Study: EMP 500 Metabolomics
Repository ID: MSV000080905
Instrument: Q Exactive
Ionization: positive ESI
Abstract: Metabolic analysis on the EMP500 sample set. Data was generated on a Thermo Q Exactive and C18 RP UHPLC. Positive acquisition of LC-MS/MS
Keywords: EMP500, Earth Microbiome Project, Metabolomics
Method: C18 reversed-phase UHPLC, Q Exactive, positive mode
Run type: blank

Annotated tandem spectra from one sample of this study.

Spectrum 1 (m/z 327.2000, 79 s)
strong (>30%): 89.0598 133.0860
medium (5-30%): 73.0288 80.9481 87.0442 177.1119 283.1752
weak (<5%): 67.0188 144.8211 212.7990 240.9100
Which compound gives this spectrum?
heptaethylene glycol, OCCOCCOCCOCCOCCOCCOCCO; C14H30O8, [M+H]+. No standard was run. Likely class: Organooxygen compounds.
Assigned peaks: 73.0288: C3H5O2+ | 87.0442: C4H7O2+ | 89.0598: C4H9O2+ (piece *CCOCCO) | 133.0860: C6H13O3+ (piece *CCOCCOCCO) | 177.1119: C8H17O4+ (piece *CCOCCOCCOCCO) | 283.1752: C12H27O7+ (loss of C2H4O)
Structure candidates for C14H30O8 [M+H]+, most likely first: heptaethylene glycol, OCCOCCOCCOCCOCCOCCOCCO, p=99% | something else, p=1%

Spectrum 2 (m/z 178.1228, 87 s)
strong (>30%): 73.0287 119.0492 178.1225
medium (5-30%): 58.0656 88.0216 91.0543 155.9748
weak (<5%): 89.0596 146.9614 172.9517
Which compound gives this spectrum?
Composition C11H16NO+; not identified further.
Assigned peaks: 58.0656: C3H8N+ | 91.0543: C7H7+ (loss of C4H9NO) | 119.0492: C8H7O+ (loss of C3H9N) | 178.1225: precursor
Structure candidates for C11H16NO [M]+, most likely first: trimethyl(phenacyl)azanium, C[N+](C)(C)CC(=O)c1ccccc1, p=23% | (2-formylphenyl)methyl-trimethylazanium, C[N+](C)(C)Cc1ccccc1C=O, p=14% | (3-formylphenyl)methyl-trimethylazanium, C[N+](C)(C)Cc1cccc(C=O)c1, p=10% | (4-formylphenyl)methyl-trimethylazanium, C[N+](C)(C)Cc1ccc(C=O)cc1, p=3% | something else, p=50%

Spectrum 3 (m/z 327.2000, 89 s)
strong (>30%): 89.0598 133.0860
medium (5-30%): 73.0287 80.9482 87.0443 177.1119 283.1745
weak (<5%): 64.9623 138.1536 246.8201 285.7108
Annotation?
heptaethylene glycol, OCCOCCOCCOCCOCCOCCOCCO; C14H30O8, [M+H]+. No standard was run. Likely class: Organooxygen compounds.
Assigned peaks: 73.0287: C3H5O2+ | 87.0443: C4H7O2+ | 89.0598: C4H9O2+ (piece *CCOCCO) | 133.0860: C6H13O3+ (piece *CCOCCOCCO) | 177.1119: C8H17O4+ (piece *CCOCCOCCOCCO) | 283.1745: C12H27O7+ (loss of C2H4O)
Structure candidates for C14H30O8 [M+H]+, most likely first: heptaethylene glycol, OCCOCCOCCOCCOCCOCCOCCO, p=99% | something else, p=1%

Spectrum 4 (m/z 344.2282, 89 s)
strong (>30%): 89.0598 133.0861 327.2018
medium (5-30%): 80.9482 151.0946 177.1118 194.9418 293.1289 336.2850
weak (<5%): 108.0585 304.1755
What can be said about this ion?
heptaethylene glycol, OCCOCCOCCOCCOCCOCCOCCO; C14H30O8, [M+NH4]+. No standard was run. Likely class: Organooxygen compounds.
Assigned peaks: 89.0598: C4H9O2+ (piece *CCOCCO) | 133.0861: C6H13O3+ (piece *CCOCCOCCO) | 177.1118: C8H17O4+ (piece *CCOCCOCCOCCO) | 327.2018: C14H31O8+ (loss of NH3)
Structure candidates for C14H30O8 [M+NH4]+, most likely first: heptaethylene glycol, OCCOCCOCCOCCOCCOCCOCCO, p=93% | something else, p=7%

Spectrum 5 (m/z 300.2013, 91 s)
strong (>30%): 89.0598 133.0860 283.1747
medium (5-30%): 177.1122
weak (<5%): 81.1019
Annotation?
Hexaethylene glycol, OCCOCCOCCOCCOCCOCCO; C12H26O7, [M+NH4]+. No standard was run. Likely class: Organooxygen compounds.
Assigned peaks: 89.0598: C4H9O2+ (piece *CCOCCO) | 133.0860: C6H13O3+ (piece *CCOCCOCCO) | 283.1747: C12H27O7+ (loss of NH3)
Structure candidates for C12H26O7 [M+NH4]+, most likely first: Hexaethylene glycol, OCCOCCOCCOCCOCCOCCO, p=94% | something else, p=6%

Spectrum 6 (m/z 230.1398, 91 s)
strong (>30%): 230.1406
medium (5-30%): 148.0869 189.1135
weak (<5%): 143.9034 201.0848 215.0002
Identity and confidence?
Composition C12H16N5+; not identified further.
Assigned peaks: 148.0869: C8H10N3+ (loss of C4H6N2) | 189.1135: C10H13N4+ (loss of C2H3N) | 230.1406: precursor

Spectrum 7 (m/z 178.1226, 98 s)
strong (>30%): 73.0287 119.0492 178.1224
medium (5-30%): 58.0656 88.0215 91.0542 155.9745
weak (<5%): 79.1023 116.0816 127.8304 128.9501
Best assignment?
Composition C11H16NO+; not identified further.
Assigned peaks: 58.0656: C3H8N+ | 91.0542: C7H7+ (loss of C4H9NO) | 119.0492: C8H7O+ (loss of C3H9N) | 178.1224: precursor
Structure candidates for C11H16NO [M]+, most likely first: trimethyl(phenacyl)azanium, C[N+](C)(C)CC(=O)c1ccccc1, p=23% | (2-formylphenyl)methyl-trimethylazanium, C[N+](C)(C)Cc1ccccc1C=O, p=14% | (3-formylphenyl)methyl-trimethylazanium, C[N+](C)(C)Cc1cccc(C=O)c1, p=10% | (4-formylphenyl)methyl-trimethylazanium, C[N+](C)(C)Cc1ccc(C=O)cc1, p=3% | something else, p=50%

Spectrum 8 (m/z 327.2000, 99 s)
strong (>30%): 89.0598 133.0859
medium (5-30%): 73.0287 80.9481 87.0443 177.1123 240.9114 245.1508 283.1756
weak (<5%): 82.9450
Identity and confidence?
heptaethylene glycol, OCCOCCOCCOCCOCCOCCOCCO; C14H30O8, [M+H]+. No standard was run. Likely class: Organooxygen compounds.
Assigned peaks: 73.0287: C3H5O2+ | 87.0443: C4H7O2+ | 89.0598: C4H9O2+ (piece *CCOCCO) | 133.0859: C6H13O3+ (piece *CCOCCOCCO) | 177.1123: C8H17O4+ (piece *CCOCCOCCOCCO) | 283.1756: C12H27O7+ (loss of C2H4O)
Structure candidates for C14H30O8 [M+H]+, most likely first: heptaethylene glycol, OCCOCCOCCOCCOCCOCCOCCO, p=99% | something else, p=1%

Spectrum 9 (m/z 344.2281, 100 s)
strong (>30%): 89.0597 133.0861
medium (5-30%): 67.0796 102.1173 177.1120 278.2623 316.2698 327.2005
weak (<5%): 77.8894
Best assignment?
heptaethylene glycol, OCCOCCOCCOCCOCCOCCOCCO; C14H30O8, [M+NH4]+. No standard was run. Likely class: Organooxygen compounds.
Assigned peaks: 89.0597: C4H9O2+ (piece *CCOCCO) | 133.0861: C6H13O3+ (piece *CCOCCOCCO) | 177.1120: C8H17O4+ (piece *CCOCCOCCOCCO) | 327.2005: C14H31O8+ (loss of NH3)
Structure candidates for C14H30O8 [M+NH4]+, most likely first: heptaethylene glycol, OCCOCCOCCOCCOCCOCCOCCO, p=94% | something else, p=6%

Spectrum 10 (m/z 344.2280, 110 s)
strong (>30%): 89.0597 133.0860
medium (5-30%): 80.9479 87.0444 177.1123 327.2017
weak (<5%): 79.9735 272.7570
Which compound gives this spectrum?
heptaethylene glycol, OCCOCCOCCOCCOCCOCCOCCO; C14H30O8, [M+NH4]+. No standard was run. Likely class: Organooxygen compounds.
Assigned peaks: 87.0444: C4H7O2+ | 89.0597: C4H9O2+ (piece *CCOCCO) | 133.0860: C6H13O3+ (piece *CCOCCOCCO) | 177.1123: C8H17O4+ (piece *CCOCCOCCOCCO) | 327.2017: C14H31O8+ (loss of NH3)
Structure candidates for C14H30O8 [M+NH4]+, most likely first: heptaethylene glycol, OCCOCCOCCOCCOCCOCCOCCO, p=95% | something else, p=5%

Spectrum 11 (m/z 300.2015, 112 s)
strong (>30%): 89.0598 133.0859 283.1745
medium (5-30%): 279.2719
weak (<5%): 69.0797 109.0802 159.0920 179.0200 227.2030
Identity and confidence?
Hexaethylene glycol, OCCOCCOCCOCCOCCOCCO; C12H26O7, [M+NH4]+. No standard was run. Likely class: Organooxygen compounds.
Assigned peaks: 89.0598: C4H9O2+ (piece *CCOCCO) | 133.0859: C6H13O3+ (piece *CCOCCOCCO) | 283.1745: C12H27O7+ (loss of NH3)
Structure candidates for C12H26O7 [M+NH4]+, most likely first: Hexaethylene glycol, OCCOCCOCCOCCOCCOCCO, p=92% | something else, p=8%

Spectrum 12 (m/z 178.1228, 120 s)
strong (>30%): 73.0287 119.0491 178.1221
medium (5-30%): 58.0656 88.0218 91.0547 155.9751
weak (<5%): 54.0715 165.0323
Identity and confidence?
Composition C11H16NO+; not identified further.
Assigned peaks: 58.0656: C3H8N+ | 91.0547: C7H7+ (loss of C4H9NO) | 119.0491: C8H7O+ (loss of C3H9N) | 178.1221: precursor
Structure candidates for C11H16NO [M]+, most likely first: trimethyl(phenacyl)azanium, C[N+](C)(C)CC(=O)c1ccccc1, p=23% | (2-formylphenyl)methyl-trimethylazanium, C[N+](C)(C)Cc1ccccc1C=O, p=14% | (3-formylphenyl)methyl-trimethylazanium, C[N+](C)(C)Cc1cccc(C=O)c1, p=10% | (4-formylphenyl)methyl-trimethylazanium, C[N+](C)(C)Cc1ccc(C=O)cc1, p=3% | something else, p=50%

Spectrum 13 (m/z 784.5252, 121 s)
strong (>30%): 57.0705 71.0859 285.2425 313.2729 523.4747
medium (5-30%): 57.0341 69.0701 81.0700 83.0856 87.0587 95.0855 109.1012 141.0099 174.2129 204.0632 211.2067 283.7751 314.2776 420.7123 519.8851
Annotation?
Lipid: SQDG 14:0_16:0 (C39H74O12S, [M+NH4]+). The spectrum gives chain length, not branching or attachment site.
Assigned peaks: 57.0341: C3H5O+ | 57.0705: C4H9+ | 69.0701: C5H9+ | 71.0859: C5H11+ | 81.0700: C6H9+ | 83.0856: C6H11+ | 95.0855: C7H11+ | 109.1012: C8H13+ | 211.2067: C14H27O+ | 285.2425: C17H33O3+ | 313.2729: C19H37O3+ | 523.4747: C33H63O4+

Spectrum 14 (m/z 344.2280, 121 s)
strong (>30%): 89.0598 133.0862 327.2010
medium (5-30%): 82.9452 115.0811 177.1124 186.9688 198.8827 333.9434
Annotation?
heptaethylene glycol, OCCOCCOCCOCCOCCOCCOCCO; C14H30O8, [M+NH4]+. No standard was run. Likely class: Organooxygen compounds.
Assigned peaks: 89.0598: C4H9O2+ (piece *CCOCCO) | 133.0862: C6H13O3+ (piece *CCOCCOCCO) | 177.1124: C8H17O4+ (piece *CCOCCOCCOCCO) | 327.2010: C14H31O8+ (loss of NH3)
Structure candidates for C14H30O8 [M+NH4]+, most likely first: heptaethylene glycol, OCCOCCOCCOCCOCCOCCOCCO, p=94% | something else, p=6%

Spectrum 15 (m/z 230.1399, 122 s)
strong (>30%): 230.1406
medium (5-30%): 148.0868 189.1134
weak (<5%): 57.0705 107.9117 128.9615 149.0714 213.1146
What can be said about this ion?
Composition C12H16N5+; not identified further. Likely class: Diazines.
Assigned peaks: 57.0705: C4H9+ | 148.0868: C8H10N3+ (loss of C4H6N2) | 189.1134: C10H13N4+ (loss of C2H3N) | 213.1146: C12H13N4+ (loss of NH3) | 230.1406: precursor

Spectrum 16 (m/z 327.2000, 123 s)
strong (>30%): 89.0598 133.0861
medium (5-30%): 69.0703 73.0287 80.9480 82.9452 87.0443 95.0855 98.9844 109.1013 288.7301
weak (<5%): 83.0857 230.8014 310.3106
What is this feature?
heptaethylene glycol, OCCOCCOCCOCCOCCOCCOCCO; C14H30O8, [M+H]+. No standard was run. Likely class: Organooxygen compounds.
Assigned peaks: 69.0703: C5H9+ | 73.0287: C3H5O2+ | 83.0857: C6H11+ | 87.0443: C4H7O2+ | 89.0598: C4H9O2+ (piece *CCOCCO) | 95.0855: C7H11+ | 109.1013: C8H13+ | 133.0861: C6H13O3+ (piece *CCOCCOCCO)
Structure candidates for C14H30O8 [M+H]+, most likely first: heptaethylene glycol, OCCOCCOCCOCCOCCOCCOCCO, p=94% | something else, p=6%

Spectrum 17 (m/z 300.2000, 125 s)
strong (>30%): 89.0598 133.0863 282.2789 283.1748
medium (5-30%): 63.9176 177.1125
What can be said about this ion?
Hexaethylene glycol, OCCOCCOCCOCCOCCOCCO; C12H26O7, [M+NH4]+. No standard was run. Likely class: Organooxygen compounds.
Assigned peaks: 89.0598: C4H9O2+ (piece *CCOCCO) | 133.0863: C6H13O3+ (piece *CCOCCOCCO) | 283.1748: C12H27O7+ (loss of NH3)
Structure candidates for C12H26O7 [M+NH4]+, most likely first: Hexaethylene glycol, OCCOCCOCCOCCOCCOCCO, p=92% | something else, p=8%

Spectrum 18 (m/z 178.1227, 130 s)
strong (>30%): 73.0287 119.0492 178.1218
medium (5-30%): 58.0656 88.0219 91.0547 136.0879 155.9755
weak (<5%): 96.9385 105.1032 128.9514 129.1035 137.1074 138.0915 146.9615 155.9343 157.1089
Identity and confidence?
Composition C11H16NO+; not identified further.
Assigned peaks: 58.0656: C3H8N+ | 91.0547: C7H7+ (loss of C4H9NO) | 119.0492: C8H7O+ (loss of C3H9N) | 136.0879: C9H12O+• | 138.0915: C8H12NO+ (loss of C3H4) | 178.1218: precursor
Structure candidates for C11H16NO [M]+, most likely first: trimethyl(phenacyl)azanium, C[N+](C)(C)CC(=O)c1ccccc1, p=23% | (2-formylphenyl)methyl-trimethylazanium, C[N+](C)(C)Cc1ccccc1C=O, p=14% | (3-formylphenyl)methyl-trimethylazanium, C[N+](C)(C)Cc1cccc(C=O)c1, p=10% | (4-formylphenyl)methyl-trimethylazanium, C[N+](C)(C)Cc1ccc(C=O)cc1, p=3% | something else, p=50%

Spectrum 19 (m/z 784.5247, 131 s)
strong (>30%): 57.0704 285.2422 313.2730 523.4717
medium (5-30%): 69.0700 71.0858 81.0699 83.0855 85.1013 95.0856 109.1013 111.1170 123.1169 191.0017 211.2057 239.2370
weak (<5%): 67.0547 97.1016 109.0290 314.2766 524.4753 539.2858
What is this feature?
SQDG 14:0_16:0, C39H74O12S, [M+NH4]+; sulfoquinovosyldiacylglycerol by its class-specific fragments. Branching and the place of the chain on the backbone are not determined.
Assigned peaks: 57.0704: C4H9+ | 69.0700: C5H9+ | 71.0858: C5H11+ | 81.0699: C6H9+ | 83.0855: C6H11+ | 85.1013: C6H13+ | 95.0856: C7H11+ | 97.1016: C7H13+ | 109.1013: C8H13+ | 111.1170: C8H15+ | 123.1169: C9H15+ | 191.0017: C6H7O5S+ | 211.2057: C14H27O+ | 239.2370: C16H31O+ | 285.2422: C17H33O3+ | 313.2730: C19H37O3+ | 523.4717: C33H63O4+ | 539.2858: C25H47O10S+

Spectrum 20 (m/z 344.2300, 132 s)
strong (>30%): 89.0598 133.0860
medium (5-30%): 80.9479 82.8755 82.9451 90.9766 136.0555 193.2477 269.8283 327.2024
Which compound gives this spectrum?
heptaethylene glycol, OCCOCCOCCOCCOCCOCCOCCO; C14H30O8, [M+NH4]+. No standard was run. Likely class: Organooxygen compounds.
Assigned peaks: 89.0598: C4H9O2+ (piece *CCOCCO) | 133.0860: C6H13O3+ (piece *CCOCCOCCO) | 327.2024: C14H31O8+ (loss of NH3)
Structure candidates for C14H30O8 [M+NH4]+, most likely first: heptaethylene glycol, OCCOCCOCCOCCOCCOCCOCCO, p=92% | something else, p=8%

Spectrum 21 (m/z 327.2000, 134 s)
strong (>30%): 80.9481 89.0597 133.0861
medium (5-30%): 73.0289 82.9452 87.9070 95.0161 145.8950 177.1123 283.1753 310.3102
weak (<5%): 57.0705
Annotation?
heptaethylene glycol, OCCOCCOCCOCCOCCOCCOCCO; C14H30O8, [M+H]+. No standard was run. Likely class: Organooxygen compounds.
Assigned peaks: 57.0705: C4H9+ | 73.0289: C3H5O2+ | 89.0597: C4H9O2+ (piece *CCOCCO) | 133.0861: C6H13O3+ (piece *CCOCCOCCO) | 177.1123: C8H17O4+ (piece *CCOCCOCCOCCO) | 283.1753: C12H27O7+ (loss of C2H4O)
Structure candidates for C14H30O8 [M+H]+, most likely first: heptaethylene glycol, OCCOCCOCCOCCOCCOCCOCCO, p=92% | something else, p=8%

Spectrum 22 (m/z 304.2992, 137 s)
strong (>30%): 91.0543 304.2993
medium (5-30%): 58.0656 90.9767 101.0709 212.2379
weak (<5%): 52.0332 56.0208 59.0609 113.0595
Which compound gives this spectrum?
[M]+ of C21H38N: Benzododecinium, CCCCCCCCCCCC[N+](C)(C)Cc1ccccc1, or an isomer much like it. Likely class: Benzene and substituted derivatives.
Assigned peaks: 58.0656: C3H8N+ | 91.0543: C7H7+ | 212.2379: C14H30N+ (loss of C7H8) | 304.2993: precursor
Structure candidates for C21H38N [M]+, most likely first: Benzododecinium, CCCCCCCCCCCC[N+](C)(C)Cc1ccccc1, p=49% | something else, p=51%

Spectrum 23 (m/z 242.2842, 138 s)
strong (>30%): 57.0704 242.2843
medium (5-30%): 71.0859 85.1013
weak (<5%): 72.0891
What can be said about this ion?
Composition C16H36N+; not identified further. Likely class: Organonitrogen compounds.
Assigned peaks: 57.0704: C4H9+ | 71.0859: C5H11+ | 85.1013: C6H13+ | 242.2843: precursor

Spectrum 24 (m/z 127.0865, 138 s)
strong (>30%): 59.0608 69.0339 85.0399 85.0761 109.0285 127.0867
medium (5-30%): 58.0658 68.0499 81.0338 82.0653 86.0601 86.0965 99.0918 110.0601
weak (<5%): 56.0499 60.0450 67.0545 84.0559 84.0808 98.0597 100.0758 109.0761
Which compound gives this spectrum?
Composition C6H11N2O+; not identified further.
Assigned peaks: 58.0658: C3H8N+ (loss of C3H3NO) | 59.0608: C2H7N2+ (loss of C4H4O) | 60.0450: C2H6NO+ (loss of C4H5N) | 68.0499: C4H6N+ (loss of C2H5NO) | 69.0339: C4H5O+ (loss of C2H6N2) | 81.0338: C5H5O+ (loss of CH6N2) | 82.0653: C5H8N+ (loss of CH3NO) | 84.0808: C5H10N+ (loss of HNCO) | 85.0399: C3H5N2O+ (loss of C3H6) | 85.0761: C4H9N2+ (loss of C2H2O) | 86.0601: C4H8NO+ (loss of C2H3N) | 98.0597: C5H8NO+ (loss of CH3N) | 99.0918: C5H11N2+ (loss of CO) | 100.0758: C5H10NO+ (loss of HCN) | 109.0761: C6H9N2+ (loss of H2O) | 110.0601: C6H8NO+ (loss of NH3) | 127.0867: precursor

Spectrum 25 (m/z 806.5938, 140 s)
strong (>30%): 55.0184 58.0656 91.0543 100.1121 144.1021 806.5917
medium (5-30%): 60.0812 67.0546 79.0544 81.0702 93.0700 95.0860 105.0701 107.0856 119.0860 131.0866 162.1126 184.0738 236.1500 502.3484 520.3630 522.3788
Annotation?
DGTS or DGTA betaine lipid; DGTS 40:9; C50H79NO7; [M+H]+. Only the total of carbons and double bonds is known.
Assigned peaks: 55.0184: C3H3O+ | 58.0656: C3H8N+ | 67.0546: C5H7+ | 79.0544: C6H7+ | 81.0702: C6H9+ | 91.0543: C7H7+ | 93.0700: C7H9+ | 95.0860: C7H11+ | 100.1121: C6H14N+ | 105.0701: C8H9+ | 107.0856: C8H11+ | 119.0860: C9H11+ | 131.0866: C10H11+ | 144.1021: C7H14NO2+ | 162.1126: C7H16NO3+ | 236.1500: C10H22NO5+ | 520.3630: C30H50NO6+ | 522.3788: C30H52NO6+ | 806.5917: precursor
